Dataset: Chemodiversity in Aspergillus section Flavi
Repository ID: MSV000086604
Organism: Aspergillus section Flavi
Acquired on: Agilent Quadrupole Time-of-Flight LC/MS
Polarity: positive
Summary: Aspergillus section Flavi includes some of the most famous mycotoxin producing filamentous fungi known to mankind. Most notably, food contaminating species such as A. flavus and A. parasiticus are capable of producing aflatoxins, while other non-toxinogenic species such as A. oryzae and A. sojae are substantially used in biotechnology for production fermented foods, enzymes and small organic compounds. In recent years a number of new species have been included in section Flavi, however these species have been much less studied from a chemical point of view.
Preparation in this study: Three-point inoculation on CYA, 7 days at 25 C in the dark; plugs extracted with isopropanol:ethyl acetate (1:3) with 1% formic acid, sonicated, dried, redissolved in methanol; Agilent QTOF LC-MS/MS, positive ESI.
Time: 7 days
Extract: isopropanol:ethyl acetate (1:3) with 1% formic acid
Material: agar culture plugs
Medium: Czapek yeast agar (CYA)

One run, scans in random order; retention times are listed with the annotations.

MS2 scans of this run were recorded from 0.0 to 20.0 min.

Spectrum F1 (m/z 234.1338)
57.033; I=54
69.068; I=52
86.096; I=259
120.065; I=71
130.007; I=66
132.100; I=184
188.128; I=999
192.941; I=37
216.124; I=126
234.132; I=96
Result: C10H20NO5+; most likely C10H19NO5 as [M+H]+. No structure assigned. Class: Carboxylic acids and derivatives. Elutes at 3.6 min.
Peaks:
- 234.132: precursor
- 188.128: C9H18NO3+ (loss of CH2O2)
- 120.065: C4H10NO3+
- 86.096: C5H12N+
- 57.033: C3H5O+
Possible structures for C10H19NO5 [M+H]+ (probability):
- CCC(C)C(NC(=O)C(O)C(C)O)C(=O)O (in silico) (15%)
- other (85%)

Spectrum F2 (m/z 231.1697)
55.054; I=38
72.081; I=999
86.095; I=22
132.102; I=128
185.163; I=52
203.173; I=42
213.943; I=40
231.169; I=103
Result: C11H23N2O3+; most likely C11H22N2O3 as [M+H]+. No structure assigned. Class: Carboxylic acids and derivatives. Elutes at 2.9 min.
Peaks:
- 231.169: precursor
- 132.102: C6H14NO2+ (loss of C5H9NO)
- 72.081: C4H10N+
Possible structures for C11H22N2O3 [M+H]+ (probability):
- Valylleucine, CC(C)CC(NC(=O)C(N)C(C)C)C(=O)O (8%)
- ValylIsoleucine, CCC(C)C(NC(=O)C(N)C(C)C)C(=O)O (5%)
- other (87%)

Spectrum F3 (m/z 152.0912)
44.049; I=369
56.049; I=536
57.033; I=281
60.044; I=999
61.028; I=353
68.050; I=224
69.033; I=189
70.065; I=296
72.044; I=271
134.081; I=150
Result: Level 3: related to the [M+H]+ ion of 2-amino-3,4,5,6-tetrahydroxyhexanal, NC(C=O)C(O)C(O)C(O)CO, with -CO (-27.9949 Da). So [M+H]+ of C5H13NO4. The formula is firmer than the structure. Elutes at 1.4 min.
Peaks:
- 134.081: C5H12NO3+ (loss of H2O)
- 72.044: C3H6NO+ (loss of C2H8O3)
- 70.065: C4H8N+ (loss of CH6O4)
- 69.033: C4H5O+ (loss of CH9NO3)
- 68.050: C4H6N+ (loss of CH8O4)
- 61.028: C2H5O2+ (loss of C3H9NO2)
- 60.044: C2H6NO+ (loss of C3H8O3)
- 57.033: C3H5O+ (loss of C2H9NO3)
- 56.049: C3H6N+ (loss of C2H8O4)
- 44.049: C2H6N+

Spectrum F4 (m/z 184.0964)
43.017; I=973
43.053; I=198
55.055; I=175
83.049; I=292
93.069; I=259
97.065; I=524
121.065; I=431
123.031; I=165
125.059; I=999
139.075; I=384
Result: C9H14NO3+; most likely C9H13NO3 as [M+H]+. No structure assigned. Elutes at 5.4 min.
Peaks:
- 139.075: C8H11O2+ (loss of CH3NO)
- 125.059: C7H9O2+ (loss of C2H5NO)
- 123.031: C6H5NO2+•
- 121.065: C8H9O+ (loss of CH5NO2)
- 97.065: C6H9O+ (loss of C3H5NO2)
- 93.069: C7H9+ (loss of C2H5NO3)
- 83.049: C5H7O+
- 55.055: C4H7+
- 43.017: C2H3O+
Possible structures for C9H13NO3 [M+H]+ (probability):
- 3-Aipta, CC(=O)C1=C(O)C(C(C)C)NC1=O (41%)
- chaetoglocin C, CCC1CNC(=O)C(C(C)=O)=C1O (9%)
- 4-butanoylpiperidine-2,6-dione, CCCC(=O)C1CC(=O)NC(=O)C1 (3%)
- other (47%)

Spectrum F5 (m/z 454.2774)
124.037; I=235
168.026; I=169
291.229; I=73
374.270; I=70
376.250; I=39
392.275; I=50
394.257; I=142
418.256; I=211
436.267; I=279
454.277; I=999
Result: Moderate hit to 4-acetyloxy-2-amino-3,5,14-trihydroxyicos-6-enoic acid, CCCCCCC(O)CCCCCCC=CC(O)C(OC(C)=O)C(O)C(N)C(=O)O; C22H41NO7 as [M+Na]+. The formula is firmer than the structure. Chain, branch and double-bond positions are not determined. (Fatty Acyls). Elutes at 8.4 min.
Peaks:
- 454.277: precursor
- 436.267: C22H39NNaO6+ (loss of H2O)
- 392.275: C21H39NNaO4+ (loss of CH2O3)
- 291.229: C17H32NaO2+
- 168.026: C5H7NNaO4+
- 124.037: C4H7NNaO2+

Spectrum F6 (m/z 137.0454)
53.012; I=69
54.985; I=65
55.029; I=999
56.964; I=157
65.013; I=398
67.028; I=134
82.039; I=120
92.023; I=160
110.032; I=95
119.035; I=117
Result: Neutral formula C5H4N4O ([M+H]+); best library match Hypoxanthine, SMILES n1c[nH]c2nc[nH]c(=O)c12. (Imidazopyrimidines). Elutes at 2.0 min.
Peaks:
- 119.035: C5H3N4+ (loss of H2O)
- 92.023: C4H2N3+ (loss of CH3NO)
- 82.039: C3H4N3+ (loss of C2HNO)
- 67.028: C3H3N2+ (loss of C2H2N2O)
- 65.013: C3HN2+ (loss of C2H4N2O)
- 55.029: C2H3N2+ (loss of C3H2N2O)

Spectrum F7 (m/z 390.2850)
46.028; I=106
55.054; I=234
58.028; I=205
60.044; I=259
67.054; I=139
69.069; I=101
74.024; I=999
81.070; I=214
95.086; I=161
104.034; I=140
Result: C20H40NO6+; most likely C20H39NO6 as [M+H]+. No structure assigned. Elutes at 7.4 min.
Peaks:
- 104.034: C3H6NO3+
- 95.086: C7H11+
- 81.070: C6H9+
- 74.024: C2H4NO2+
- 69.069: C5H9+
- 67.054: C5H7+
- 60.044: C2H6NO+
- 58.028: C2H4NO+
- 55.054: C4H7+
- 46.028: CH4NO+
Possible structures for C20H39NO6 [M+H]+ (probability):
- sphingofungin B, CCCCCCC(O)CCCCCCC=CC(O)C(O)C(O)C(N)C(=O)O (48%)
- other (52%)

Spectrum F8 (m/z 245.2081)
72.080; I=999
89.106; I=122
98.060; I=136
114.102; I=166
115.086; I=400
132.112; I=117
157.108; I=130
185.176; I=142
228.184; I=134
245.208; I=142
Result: C10H25N6O+; most likely C10H24N6O as [M+H]+. No structure assigned. Class: Carboxylic acids and derivatives. Elutes at 1.4 min.
Peaks:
- 245.208: precursor
- 185.176: C9H21N4+ (loss of CH4N2O)
- 157.108: C6H13N4O+ (loss of C4H12N2)
- 132.112: C5H14N3O+
- 115.086: C5H11N2O+
- 114.102: C5H12N3+
- 98.060: C5H8NO+
- 89.106: C4H13N2+
- 72.080: C4H10N+

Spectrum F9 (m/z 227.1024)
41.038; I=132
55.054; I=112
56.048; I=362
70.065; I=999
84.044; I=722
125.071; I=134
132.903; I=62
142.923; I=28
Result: C10H15N2O4+; most likely C10H14N2O4 as [M+H]+. No structure assigned. Class: Carboxylic acids and derivatives. Elutes at 2.5 min.
Peaks:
- 125.071: C6H9N2O+
- 84.044: C4H6NO+
- 70.065: C4H8N+
- 56.048: C3H6N+
- 55.054: C4H7+
- 41.038: C3H5+
Possible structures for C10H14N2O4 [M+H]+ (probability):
- Cyclo(Pro-Glu), O=C(O)CCC1NC(=O)C2CCCN2C1=O (42%)
- other (58%)

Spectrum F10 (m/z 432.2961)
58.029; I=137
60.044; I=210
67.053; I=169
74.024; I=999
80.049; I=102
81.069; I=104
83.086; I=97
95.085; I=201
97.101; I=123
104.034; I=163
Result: C22H42NO7+; most likely C22H41NO7 as [M+H]+. No structure assigned. Elutes at 8.2 min.
Peaks:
- 104.034: C3H6NO3+
- 97.101: C7H13+
- 95.085: C7H11+
- 83.086: C6H11+
- 81.069: C6H9+
- 80.049: C5H6N+
- 74.024: C2H4NO2+
- 67.053: C5H7+
- 60.044: C2H6NO+
- 58.029: C2H4NO+
Possible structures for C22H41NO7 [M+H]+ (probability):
- Sphingofungin C, CCCCCCC(O)CCCCCCC=CC(OC(C)=O)C(O)C(O)C(N)C(=O)O (18%)
- 4-acetyloxy-2-amino-3,5,14-trihydroxyicos-6-enoic acid, CCCCCCC(O)CCCCCCC=CC(O)C(OC(C)=O)C(O)C(N)C(=O)O (6%)
- other (76%)

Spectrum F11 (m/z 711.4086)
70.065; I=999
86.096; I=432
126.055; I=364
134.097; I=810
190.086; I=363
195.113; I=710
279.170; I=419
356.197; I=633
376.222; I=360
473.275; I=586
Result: C37H55N6O8+; most likely C37H54N6O8 as [M+H]+. No structure assigned. Class: Peptidomimetics. Elutes at 9.0 min.
Peaks:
- 473.275: C25H37N4O5+
- 376.222: C20H30N3O4+
- 279.170: C15H23N2O3+
- 195.113: C10H15N2O2+
- 190.086: C11H12NO2+
- 134.097: C9H12N+
- 126.055: C6H8NO2+
- 86.096: C5H12N+
- 70.065: C4H8N+
Possible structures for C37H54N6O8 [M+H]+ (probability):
- Aspergillicin C, CCC(C)C1NC(=O)C(NC(C)=O)C(C)OC(=O)C(C(C)C)NC(=O)C(Cc2ccccc2)N(C)C(=O)C2CCCN2C(=O)C2CCCN2C1=O (49%)
- other (51%)

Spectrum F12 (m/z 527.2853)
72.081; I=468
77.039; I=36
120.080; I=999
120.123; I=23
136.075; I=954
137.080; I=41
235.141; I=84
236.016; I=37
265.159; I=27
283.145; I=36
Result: Ion formula C28H39N4O6+; adduct and structure open. Class: Polypeptides. Elutes at 6.0 min.
Peaks:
- 136.075: C8H10NO+
- 120.080: C8H10N+
- 72.081: C4H10N+

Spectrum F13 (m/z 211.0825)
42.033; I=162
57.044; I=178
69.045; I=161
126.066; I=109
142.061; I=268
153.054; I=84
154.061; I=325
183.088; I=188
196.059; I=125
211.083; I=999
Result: C8H11N4O3+; most likely C8H10N4O3 as [M+H]+. No structure assigned. Class: Imidazopyrimidines. Elutes at 3.0 min.
Peaks:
- 211.083: precursor
- 196.059: C7H8N4O3+•
- 154.061: C6H8N3O2+ (loss of C2H3NO)
- 142.061: C5H8N3O2+ (loss of C3H3NO)
- 126.066: C5H8N3O+ (loss of C3H3NO2)
- 69.045: C3H5N2+
- 57.044: C2H5N2+
- 42.033: C2H4N+
Possible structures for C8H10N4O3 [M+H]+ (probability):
- 1,3,9-trimethyluric acid, Cn1c(=O)c2[nH]c(=O)n(C)c2n(C)c1=O (18%)
- 1,3,7-trimethyluric acid, Cn1c(=O)c2c(nc(O)n2C)n(C)c1=O (17%)
- 1,7,9-trimethyl-3H-purine-2,6,8-trione, Cn1c(=O)[nH]c2c(c1=O)n(C)c(=O)n2C (4%)
- other (61%)

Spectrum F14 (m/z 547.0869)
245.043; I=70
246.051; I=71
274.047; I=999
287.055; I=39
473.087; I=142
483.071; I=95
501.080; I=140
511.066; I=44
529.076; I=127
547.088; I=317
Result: Ion formula C28H19O12+; adduct and structure open. Class: Naphthopyrans. Elutes at 7.0 min.
Peaks:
- 547.088: precursor
- 529.076: C28H17O11+ (loss of H2O)
- 511.066: C28H15O10+ (loss of 2 H2O)
- 501.080: C27H17O10+ (loss of CH2O2)
- 483.071: C27H15O9+ (loss of CH2O2 + H2O)
- 473.087: C26H17O9+ (loss of C2H2O3)
- 274.047: C14H10O6+•
- 245.043: C13H9O5+

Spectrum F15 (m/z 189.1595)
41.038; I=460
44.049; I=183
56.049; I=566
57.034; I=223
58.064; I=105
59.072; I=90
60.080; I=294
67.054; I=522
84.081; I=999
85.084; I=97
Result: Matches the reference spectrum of Nepsilon,nepsilon,nepsilon-trimethyllysine. Formula C9H20N2O2, ion [M+H]+, structure C[N+](C)(C)CCCCC(N)C(=O)[O-]. Compound class: Organic acids and derivatives > Carboxylic acids and derivatives. Elutes at 1.4 min.
Peaks:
- 84.081: C5H10N+
- 67.054: C5H7+
- 60.080: C3H10N+ protonated trimethylamine
- 57.034: C3H5O+
- 56.049: C3H6N+
- 44.049: C2H6N+
- 41.038: C3H5+

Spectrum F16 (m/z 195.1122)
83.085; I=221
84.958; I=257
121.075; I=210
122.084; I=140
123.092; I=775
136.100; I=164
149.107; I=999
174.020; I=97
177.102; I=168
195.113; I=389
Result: C10H15N2O2+; most likely C10H14N2O2 as [M+H]+. No structure assigned. Elutes at 4.1 min.
Peaks:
- 195.113: precursor
- 177.102: C10H13N2O+ (loss of H2O)
- 149.107: C9H13N2+ (loss of CH2O2)
- 136.100: C8H12N2+•
- 123.092: C7H11N2+ (loss of C3H4O2)
- 122.084: C7H10N2+•
- 121.075: C7H9N2+ (loss of C3H6O2)
- 83.085: C6H11+

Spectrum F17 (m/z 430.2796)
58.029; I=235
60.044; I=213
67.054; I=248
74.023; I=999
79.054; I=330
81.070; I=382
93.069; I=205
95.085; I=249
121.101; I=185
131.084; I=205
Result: C22H40NO7+; most likely C22H39NO7 as [M+H]+. No structure assigned. Elutes at 7.5 min.
Peaks:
- 131.084: C10H11+
- 121.101: C9H13+
- 95.085: C7H11+
- 93.069: C7H9+
- 81.070: C6H9+
- 79.054: C6H7+
- 74.023: C2H4NO2+
- 67.054: C5H7+
- 60.044: C2H6NO+
- 58.029: C2H4NO+

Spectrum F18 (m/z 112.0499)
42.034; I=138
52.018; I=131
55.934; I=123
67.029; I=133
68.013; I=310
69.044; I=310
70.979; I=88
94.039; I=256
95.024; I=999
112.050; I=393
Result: [M+H]+, C4H5N3O, Nc1ccnc(=O)[nH]1, Cytosine [level 2]. (Organoheterocyclic compounds > Diazines). Elutes at 1.4 min.
Peaks:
- 112.050: precursor
- 95.024: C4H3N2O+ (loss of NH3)
- 94.039: C4H4N3+ (loss of H2O)
- 69.044: C3H5N2+ (loss of HNCO)
- 68.013: C3H2NO+ (loss of CH4N2)
- 67.029: C3H3N2+ (loss of CH3NO)
- 52.018: C3H2N+ (loss of CH4N2O)
- 42.034: C2H4N+ (loss of C2H2N2O)

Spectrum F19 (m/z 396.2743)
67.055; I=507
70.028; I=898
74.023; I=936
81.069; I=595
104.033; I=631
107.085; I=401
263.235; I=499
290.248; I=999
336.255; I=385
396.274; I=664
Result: Ion formula C22H38NO5+; adduct and structure open. Possibly formed in the source. Elutes at 7.8 min.
Peaks:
- 396.274: precursor
- 290.248: C19H32NO+
- 263.235: C18H31O+
- 107.085: C8H11+
- 104.033: C3H6NO3+
- 81.069: C6H9+
- 74.023: C2H4NO2+
- 70.028: C3H4NO+
- 67.055: C5H7+

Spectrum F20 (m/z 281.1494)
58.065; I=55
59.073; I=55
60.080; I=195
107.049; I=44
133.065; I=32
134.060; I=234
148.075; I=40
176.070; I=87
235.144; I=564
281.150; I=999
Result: Best ion formula, uncertain: C14H21N2O4+. Class: Carboxylic acids and derivatives. Elutes at 2.2 min.
Peaks:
- 281.150: precursor
- 235.144: C13H19N2O2+ (loss of CH2O2)
- 176.070: C10H10NO2+
- 148.075: C9H10NO+
- 134.060: C8H8NO+
- 133.065: C9H9O+
- 107.049: C7H7O+
- 60.080: C3H10N+
- 58.065: C3H8N+
Possible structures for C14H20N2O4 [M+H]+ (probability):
- CCC(C)C(N=Cc1c(CO)cnc(C)c1O)C(=O)O (17%)
- Val-Tyr, CC(C)C(N)C(=O)NC(Cc1ccc(O)cc1)C(=O)O (3%)
- other (80%)

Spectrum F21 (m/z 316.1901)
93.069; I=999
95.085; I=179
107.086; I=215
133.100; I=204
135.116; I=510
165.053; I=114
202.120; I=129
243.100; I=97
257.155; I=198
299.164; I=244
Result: Ion formula C19H26NO3+; adduct and structure open. Elutes at 5.5 min.
Peaks:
- 299.164: C19H23O3+ (loss of NH3)
- 165.053: C9H9O3+
- 135.116: C10H15+
- 133.100: C10H13+
- 107.086: C8H11+
- 95.085: C7H11+
- 93.069: C7H9+

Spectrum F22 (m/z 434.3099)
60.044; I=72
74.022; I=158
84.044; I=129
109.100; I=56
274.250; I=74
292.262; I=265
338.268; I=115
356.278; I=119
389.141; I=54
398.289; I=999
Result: Best ion formula, uncertain: C22H44NO7+. Elutes at 8.2 min.
Peaks:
- 398.289: C22H40NO5+ (loss of 2 H2O)
- 356.278: C20H38NO4+ (loss of C2H6O3)
- 338.268: C20H36NO3+ (loss of C2H8O4)
- 292.262: C19H34NO+
- 109.100: C8H13+
- 84.044: C4H6NO+
- 60.044: C2H6NO+

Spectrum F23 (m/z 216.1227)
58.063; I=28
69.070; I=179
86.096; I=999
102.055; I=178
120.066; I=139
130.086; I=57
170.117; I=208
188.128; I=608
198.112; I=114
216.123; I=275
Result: Ion formula C10H18NO4+; adduct and structure open. Elutes at 4.4 min.
Peaks:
- 216.123: precursor
- 198.112: C10H16NO3+ (loss of H2O)
- 188.128: C9H18NO3+ (loss of CO)
- 170.117: C9H16NO2+ (loss of CH2O2)
- 130.086: C6H12NO2+ (loss of C4H6O2)
- 120.066: C4H10NO3+ (loss of C6H8O)
- 102.055: C4H8NO2+
- 86.096: C5H12N+
- 69.070: C5H9+
Possible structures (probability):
- CCC(C)C1NC(=O)C(C(C)O)OC1=O as [M+H]+ (9%)
- CCC(C)C(NC(=O)C(O)C(C)O)C(=O)O as [M+H-H2O]+ (in silico) (9%)
- other (82%)

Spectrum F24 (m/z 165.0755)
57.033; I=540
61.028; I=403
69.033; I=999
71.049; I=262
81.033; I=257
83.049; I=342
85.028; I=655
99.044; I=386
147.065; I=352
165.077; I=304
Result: Ion formula C6H13O5+; adduct and structure open. Class: Organooxygen compounds. Elutes at 1.6 min.
Peaks:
- 165.077: precursor
- 147.065: C6H11O4+ (loss of H2O)
- 99.044: C5H7O2+ (loss of CH6O3)
- 85.028: C4H5O2+ (loss of C2H8O3)
- 83.049: C5H7O+ (loss of CH6O4)
- 81.033: C5H5O+ (loss of CH8O4)
- 71.049: C4H7O+ (loss of C2H6O4)
- 69.033: C4H5O+ (loss of C2H8O4)
- 61.028: C2H5O2+
- 57.033: C3H5O+

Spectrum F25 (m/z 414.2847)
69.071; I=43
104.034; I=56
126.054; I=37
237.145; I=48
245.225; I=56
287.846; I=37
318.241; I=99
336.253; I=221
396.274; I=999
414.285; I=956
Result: Ion formula C22H40NO6+; adduct and structure open. Elutes at 7.9 min.
Peaks:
- 414.285: precursor
- 396.274: C22H38NO5+ (loss of H2O)
- 336.253: C20H34NO3+ (loss of C2H6O3)
- 318.241: C20H32NO2+ (loss of C2H8O4)
- 245.225: C18H29+
- 104.034: C3H6NO3+
- 69.071: C5H9+

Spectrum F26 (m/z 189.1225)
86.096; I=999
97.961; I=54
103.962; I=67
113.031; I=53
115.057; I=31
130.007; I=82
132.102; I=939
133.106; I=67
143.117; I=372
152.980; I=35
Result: C8H17N2O3+; most likely C8H16N2O3 as [M+H]+. No structure assigned. Class: Carboxylic acids and derivatives. Elutes at 2.4 min.
Peaks:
- 143.117: C7H15N2O+ (loss of CH2O2)
- 132.102: C6H14NO2+ (loss of C2H3NO)
- 86.096: C5H12N+
Possible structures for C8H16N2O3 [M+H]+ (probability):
- Gly-Ile, CCC(C)C(NC(=O)CN)C(=O)O (15%)
- Gly-Leu, CC(C)CC(NC(=O)CN)C(=O)O (12%)
- other (73%)

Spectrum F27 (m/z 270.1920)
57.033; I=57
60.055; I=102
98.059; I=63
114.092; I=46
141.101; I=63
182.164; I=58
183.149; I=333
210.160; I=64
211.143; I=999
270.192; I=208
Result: C12H24N5O2+; most likely C12H23N5O2 as [M+H]+. No structure assigned. Class: Carboxylic acids and derivatives. Elutes at 2.4 min.
Peaks:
- 270.192: precursor
- 211.143: C11H19N2O2+ (loss of CH5N3)
- 210.160: C11H20N3O+ (loss of CH4N2O)
- 183.149: C10H19N2O+ (loss of C2H5N3O)
- 182.164: C10H20N3+ (loss of C2H4N2O2)
- 114.092: C6H12NO+
- 98.059: C5H8NO+
- 57.033: C3H5O+
Possible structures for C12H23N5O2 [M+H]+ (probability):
- cyclo(L-Leu-Arg), CC(C)CC1NC(=O)C(CCCNC(=N)N)NC1=O (39%)
- CCC(C)C1NC(=O)C(CCCNC(=N)N)NC1=O (in silico) (4%)
- other (57%)

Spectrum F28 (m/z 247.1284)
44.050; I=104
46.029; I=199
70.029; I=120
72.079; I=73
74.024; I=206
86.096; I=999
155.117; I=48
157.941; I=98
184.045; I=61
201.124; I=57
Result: C10H19N2O5+; most likely C10H18N2O5 as [M+H]+. No structure assigned. Elutes at 2.5 min.
Peaks:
- 201.124: C9H17N2O3+ (loss of CH2O2)
- 155.117: C8H15N2O+ (loss of C2H4O4)
- 86.096: C5H12N+
- 74.024: C2H4NO2+
- 70.029: C3H4NO+
- 46.029: CH4NO+
- 44.050: C2H6N+
Possible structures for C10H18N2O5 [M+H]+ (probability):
- beta-Aspartylleucine, CC(C)CC(NC(=O)CC(N)C(=O)O)C(=O)O (50%)
- other (50%)

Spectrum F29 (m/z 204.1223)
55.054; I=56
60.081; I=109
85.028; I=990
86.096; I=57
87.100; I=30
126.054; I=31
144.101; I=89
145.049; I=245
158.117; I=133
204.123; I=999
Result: Putatively Acetylcarnitine (C9H18NO4, [M]+): CC(=O)OC(CC(=O)O)C[N+](C)(C)C. (Fatty Acyls). Elutes at 2.0 min.
Peaks:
- 204.123: precursor
- 145.049: C6H9O4+ (loss of C3H9N)
- 144.101: C7H14NO2+ (loss of C2H4O2)
- 85.028: C4H5O2+ acylcarnitine marker
- 60.081: C3H10N+ protonated trimethylamine
